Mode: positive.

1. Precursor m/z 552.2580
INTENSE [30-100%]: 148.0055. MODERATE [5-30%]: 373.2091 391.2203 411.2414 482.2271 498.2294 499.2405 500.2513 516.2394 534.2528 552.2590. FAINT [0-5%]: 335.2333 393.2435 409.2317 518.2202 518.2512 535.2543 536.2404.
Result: C26H43NNaO8S+; most likely C26H43NO8S as [M+Na]+. No structure assigned. Class: Steroids and steroid derivatives. tR 178 s.
Chance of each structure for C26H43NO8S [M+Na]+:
  CC(C=CC(=O)NCCS(=O)(=O)O)C1CCC2C3C(O)C(O)C4CC(O)CCC4(C)C3CC(O)C12C, p=18%
  CC(CCC(=O)NCCS(=O)(=O)O)C1CCC2C3C(OO)C=C4CC(O)CCC4(C)C3CC(O)C12C (in silico), p=10%
  something else, p=72%

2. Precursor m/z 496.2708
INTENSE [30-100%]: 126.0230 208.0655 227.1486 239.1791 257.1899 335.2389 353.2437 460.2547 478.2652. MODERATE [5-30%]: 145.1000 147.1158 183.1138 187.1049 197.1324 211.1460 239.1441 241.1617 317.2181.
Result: Composition C26H42NO6S+; not identified further. tR 181 s.

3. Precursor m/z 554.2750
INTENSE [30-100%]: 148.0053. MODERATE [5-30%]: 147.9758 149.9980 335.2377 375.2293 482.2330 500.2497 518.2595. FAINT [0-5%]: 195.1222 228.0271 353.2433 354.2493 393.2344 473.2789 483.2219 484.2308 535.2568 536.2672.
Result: C26H45NNaO8S+; most likely C26H45NO8S as [M+Na]+. No structure assigned. Class: Steroids and steroid derivatives. tR 181 s.
Chance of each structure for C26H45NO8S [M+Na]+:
  CC(CCC(=O)NCCS(=O)(=O)O)C1CCC2C3C(O)CC4C(O)C(O)CCC4(C)C3CC(O)C12C, p=10%
  CC(CCC(=O)NCCS(=O)(=O)O)C1CCC2(O)C3C(O)CC4CC(O)CC(O)C4(C)C3CCC12C, p=5%
  something else, p=85%

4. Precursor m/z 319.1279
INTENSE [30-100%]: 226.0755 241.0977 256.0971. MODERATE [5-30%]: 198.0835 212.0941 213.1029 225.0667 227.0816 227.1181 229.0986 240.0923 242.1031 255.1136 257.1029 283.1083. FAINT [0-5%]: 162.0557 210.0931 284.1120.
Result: C16H19N2O5+; most likely C16H18N2O5 as [M+H]+. No structure assigned. tR 198 s.
Chance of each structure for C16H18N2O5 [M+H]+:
  C=CC1=C(C)C(O)(C=C2NC(=O)C(CCC(=O)O)=C2C)NC1=O, p=10%
  C=CC1=C(C)C(=O)NC1(O)C=C1NC(=O)C(CCC(=O)O)=C1C, p=8%
  C=CC1=C(C)C(=O)NC1=CC1(O)NC(=O)C(CCC(=O)O)=C1C, p=5%
  something else, p=77%

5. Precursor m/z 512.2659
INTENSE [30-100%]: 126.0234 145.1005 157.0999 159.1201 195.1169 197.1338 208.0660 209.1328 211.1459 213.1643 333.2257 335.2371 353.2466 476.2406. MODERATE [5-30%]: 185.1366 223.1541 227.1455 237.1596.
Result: Composition C26H42NO7S+; not identified further. Class: Steroids and steroid derivatives. tR 206 s.

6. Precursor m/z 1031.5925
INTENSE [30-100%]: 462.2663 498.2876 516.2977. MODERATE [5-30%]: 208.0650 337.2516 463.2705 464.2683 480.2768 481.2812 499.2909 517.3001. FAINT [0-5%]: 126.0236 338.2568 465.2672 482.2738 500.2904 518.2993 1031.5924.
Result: Composition C52H91N2O14S2+; not identified further. tR 259 s.

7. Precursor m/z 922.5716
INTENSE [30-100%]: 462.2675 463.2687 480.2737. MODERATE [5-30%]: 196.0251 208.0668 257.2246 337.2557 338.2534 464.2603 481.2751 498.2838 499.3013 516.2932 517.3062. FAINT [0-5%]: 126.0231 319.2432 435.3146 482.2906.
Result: Unassigned. tR 263 s.

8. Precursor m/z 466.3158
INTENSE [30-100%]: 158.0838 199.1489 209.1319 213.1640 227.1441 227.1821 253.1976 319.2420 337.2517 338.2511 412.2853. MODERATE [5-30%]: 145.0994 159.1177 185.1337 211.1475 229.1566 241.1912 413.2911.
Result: glycocholic acid, C26H43NO6, [M+H]+, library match (level 2). SMILES CC(CCC(=O)NCC(=O)O)C1CCC2C3C(O)CC4CC(O)CCC4(C)C3CC(O)C12C. tR 274 s.

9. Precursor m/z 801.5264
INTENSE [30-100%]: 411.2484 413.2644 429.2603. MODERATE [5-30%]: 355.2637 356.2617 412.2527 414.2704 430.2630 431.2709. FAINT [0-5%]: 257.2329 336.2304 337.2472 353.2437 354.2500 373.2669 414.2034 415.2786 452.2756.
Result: No annotation. tR 309 s.

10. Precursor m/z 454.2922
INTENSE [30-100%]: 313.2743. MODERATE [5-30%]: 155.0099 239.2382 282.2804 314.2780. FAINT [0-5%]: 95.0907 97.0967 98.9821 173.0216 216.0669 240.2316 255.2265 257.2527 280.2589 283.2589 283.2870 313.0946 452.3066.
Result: LPE 16:0, C21H44NO7P, [M+H]+; lysophosphatidylethanolamine by its class-specific fragments. Branching and the place of the chain on the backbone are not determined. tR 351 s.

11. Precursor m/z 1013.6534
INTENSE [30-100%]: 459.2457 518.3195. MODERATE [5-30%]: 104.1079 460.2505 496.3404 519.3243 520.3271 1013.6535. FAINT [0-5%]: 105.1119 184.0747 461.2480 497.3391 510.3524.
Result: Composition C48H100N2NaO14P2+; not identified further. tR 353 s.

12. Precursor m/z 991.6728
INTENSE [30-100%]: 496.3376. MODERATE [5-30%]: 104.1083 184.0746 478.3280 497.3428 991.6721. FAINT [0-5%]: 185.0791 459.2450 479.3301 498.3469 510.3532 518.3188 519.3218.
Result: Composition C48H101N2O14P2+; not identified further. tR 353 s.

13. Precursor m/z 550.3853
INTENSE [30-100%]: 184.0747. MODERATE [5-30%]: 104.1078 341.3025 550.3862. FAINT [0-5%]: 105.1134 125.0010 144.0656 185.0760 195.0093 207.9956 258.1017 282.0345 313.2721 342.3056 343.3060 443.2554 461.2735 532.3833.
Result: lysophosphatidylcholine; LPC 20:1; C28H56NO7P; [M+H]+. The chain is known only by its carbons and double bonds. tR 393 s.

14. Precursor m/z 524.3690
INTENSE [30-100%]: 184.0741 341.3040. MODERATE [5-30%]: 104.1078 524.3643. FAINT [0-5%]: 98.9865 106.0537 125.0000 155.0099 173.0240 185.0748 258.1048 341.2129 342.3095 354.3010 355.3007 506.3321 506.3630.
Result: lysophosphatidylcholine; LPC 18:0; C26H54NO7P; [M+H]+. tR 395 s.

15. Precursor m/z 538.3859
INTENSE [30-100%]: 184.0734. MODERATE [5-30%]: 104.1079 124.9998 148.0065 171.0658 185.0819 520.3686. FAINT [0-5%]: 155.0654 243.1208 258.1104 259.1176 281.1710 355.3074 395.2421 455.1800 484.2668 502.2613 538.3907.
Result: LPC 19:0, C27H56NO7P, [M+H]+; lysophosphatidylcholine by its class-specific fragments. tR 402 s.

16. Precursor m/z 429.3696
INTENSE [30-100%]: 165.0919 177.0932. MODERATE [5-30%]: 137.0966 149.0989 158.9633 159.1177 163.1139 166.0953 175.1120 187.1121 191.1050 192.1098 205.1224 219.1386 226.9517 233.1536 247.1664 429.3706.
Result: Composition C29H49O2+; not identified further. tR 558 s.
Chance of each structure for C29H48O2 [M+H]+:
  Cc1c(C)c2c(c(C)c1O)CCC(C)(C=CCC(C)CCCC(C)CCCC(C)C)O2, p=26%
  something else, p=74%

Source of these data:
Source given for the study: animalia
Acquired on: maXis
Preparation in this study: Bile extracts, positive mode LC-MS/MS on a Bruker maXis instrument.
Method: positive mode LC-MS/MS, maXis
Material: bile
Title: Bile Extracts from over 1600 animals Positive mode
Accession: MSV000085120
